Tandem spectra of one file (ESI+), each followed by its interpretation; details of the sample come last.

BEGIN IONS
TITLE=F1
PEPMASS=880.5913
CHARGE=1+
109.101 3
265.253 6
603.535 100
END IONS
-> phosphatidylinositol; PI 36:2; C45H83O13P; [M+NH4]+.
Annotated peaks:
- 603.535 C39H71O4+
- 265.253 C18H33O+

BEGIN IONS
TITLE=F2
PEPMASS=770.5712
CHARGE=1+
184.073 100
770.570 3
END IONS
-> Composition C43H81NO8P+; not identified further.
Annotated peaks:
- 770.570 C43H81NO8P+ precursor
- 184.073 C5H15NO4P+

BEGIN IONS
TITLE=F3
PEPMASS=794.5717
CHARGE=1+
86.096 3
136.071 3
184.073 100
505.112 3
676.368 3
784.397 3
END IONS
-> Best ion formula, uncertain: C45H81NO8P+.
Annotated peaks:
- 184.073 C5H15NO4P+

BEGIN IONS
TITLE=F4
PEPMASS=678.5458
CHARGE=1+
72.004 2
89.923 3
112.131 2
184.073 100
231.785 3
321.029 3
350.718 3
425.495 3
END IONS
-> Level 3: PC O-29:0 | C37H76NO7P | [M+H]+.
Annotated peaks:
- 184.073 C5H15NO4P+

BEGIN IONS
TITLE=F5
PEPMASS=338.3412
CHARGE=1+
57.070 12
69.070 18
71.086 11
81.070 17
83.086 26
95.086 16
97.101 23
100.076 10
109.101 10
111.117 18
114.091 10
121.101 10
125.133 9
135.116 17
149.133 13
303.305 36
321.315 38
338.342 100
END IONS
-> FA 22:1 amide, C22H43NO, [M+H]+ (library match).
Annotated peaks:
- 338.342 C22H44NO+ precursor
- 321.315 C22H41O+ loss of NH3
- 303.305 C22H39+ loss of H2O + NH3
- 149.133 C11H17+ loss of C11H27NO
- 135.116 C10H15+
- 125.133 C9H17+
- 121.101 C9H13+
- 114.091 C6H12NO+
- 111.117 C8H15+
- 109.101 C8H13+
- 100.076 C5H10NO+
- 97.101 C7H13+
- 95.086 C7H11+
- 83.086 C6H11+
- 81.070 C6H9+
- 71.086 C5H11+
- 69.070 C5H9+
- 57.070 C4H9+

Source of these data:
Organism: Homo sapiens
Mass spectrometer: Thermo Q Exactive Orbitrap
Study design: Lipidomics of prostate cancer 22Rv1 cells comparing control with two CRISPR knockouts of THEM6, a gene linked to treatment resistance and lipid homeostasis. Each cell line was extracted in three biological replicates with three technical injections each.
Sample: strain: 22Rv1; extract: butanol-methanol 1:1; material: prostate cancer cells; genotype: THEM6 knockout 1 (CRISPR); chromatography: Reversed phase; Acquity CSH C18 (100 x 2.1mm, 1.7um)
Study: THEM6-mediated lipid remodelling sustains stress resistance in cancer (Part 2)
